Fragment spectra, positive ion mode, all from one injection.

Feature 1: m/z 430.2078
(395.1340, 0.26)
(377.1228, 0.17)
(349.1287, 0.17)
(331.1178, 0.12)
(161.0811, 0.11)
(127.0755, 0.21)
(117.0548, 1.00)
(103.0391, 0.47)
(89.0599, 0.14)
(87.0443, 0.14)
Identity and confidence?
C20H32NO9+; most likely C20H28O9 as [M+NH4]+. No structure assigned. Estimated probability 0.90. Observed at 4.4 min.
Annotated peaks: 87.0443 C4H7O2+ | 89.0599 C4H9O2+ | 103.0391 C4H7O3+ | 117.0548 C5H9O3+ | 127.0755 C7H11O2+ | 161.0811 C7H13O4+ | 331.1178 C18H19O6+ loss of C2H13NO3 | 349.1287 C18H21O7+ loss of C2H11NO2

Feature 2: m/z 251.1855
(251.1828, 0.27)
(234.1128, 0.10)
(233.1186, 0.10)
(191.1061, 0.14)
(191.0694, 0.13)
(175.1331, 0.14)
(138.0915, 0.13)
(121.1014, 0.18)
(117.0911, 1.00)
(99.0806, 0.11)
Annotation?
C12H27O5+; most likely C12H26O5 as [M+H]+. No structure assigned. Likely class: Organooxygen compounds. Estimated probability 0.98. Observed at 4.5 min.
Annotated peaks: 99.0806 C6H11O+ | 117.0911 C6H13O2+ | 121.1014 C9H13+ | 175.1331 C9H19O3+ loss of C3H8O2 | 251.1828 precursor

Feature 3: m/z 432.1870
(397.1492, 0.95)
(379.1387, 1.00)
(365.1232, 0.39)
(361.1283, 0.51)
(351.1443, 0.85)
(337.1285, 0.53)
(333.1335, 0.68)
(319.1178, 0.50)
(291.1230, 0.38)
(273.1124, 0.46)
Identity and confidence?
C19H30NO10+; most likely C19H26O10 as [M+NH4]+. No structure assigned. Estimated probability 0.93. Observed at 4.5 min.
Annotated peaks: 273.1124 C16H17O4+ | 291.1230 C16H19O5+ | 319.1178 C17H19O6+ | 333.1335 C18H21O6+ loss of CH9NO4 | 337.1285 C17H21O7+ loss of C2H9NO3 | 351.1443 C18H23O7+ loss of CH7NO3 | 361.1283 C19H21O7+ loss of H9NO3 | 365.1232 C18H21O8+ loss of CH9NO2 | 379.1387 C19H23O8+ loss of 2 H2O + NH3 | 397.1492 C19H25O9+ loss of H2O + NH3

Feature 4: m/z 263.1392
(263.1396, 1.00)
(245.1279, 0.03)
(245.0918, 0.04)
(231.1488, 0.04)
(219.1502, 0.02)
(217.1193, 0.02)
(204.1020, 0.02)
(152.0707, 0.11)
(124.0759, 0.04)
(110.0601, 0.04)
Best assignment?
Tentative composition C14H19N2O3+. Estimated probability 0.89. Observed at 4.5 min.
Annotated peaks: 110.0601 C6H8NO+ | 124.0759 C7H10NO+ | 152.0707 C8H10NO2+ | 204.1020 C12H14NO2+ loss of C2H5NO | 219.1502 C13H19N2O+ loss of CO2 | 245.1279 C14H17N2O2+ loss of H2O | 263.1396 precursor

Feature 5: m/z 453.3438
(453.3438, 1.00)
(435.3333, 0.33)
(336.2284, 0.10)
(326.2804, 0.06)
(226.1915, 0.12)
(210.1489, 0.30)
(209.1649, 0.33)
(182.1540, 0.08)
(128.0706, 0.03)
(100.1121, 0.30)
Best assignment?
Composition C24H45N4O4+; not identified further. Likely class: Lactams. Estimated probability 1.00. Observed at 4.5 min.
Annotated peaks: 100.1121 C6H14N+ | 128.0706 C6H10NO2+ | 182.1540 C11H20NO+ | 209.1649 C12H21N2O+ | 210.1489 C12H20NO2+ | 226.1915 C12H24N3O+ | 326.2804 C18H36N3O2+ | 336.2284 C18H30N3O3+ | 435.3333 C24H43N4O3+ loss of H2O | 453.3438 precursor

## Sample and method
Source given for the study: Ocean Environmental Samples
Instrument: Q Exactive
Method: Q Exactive
Project: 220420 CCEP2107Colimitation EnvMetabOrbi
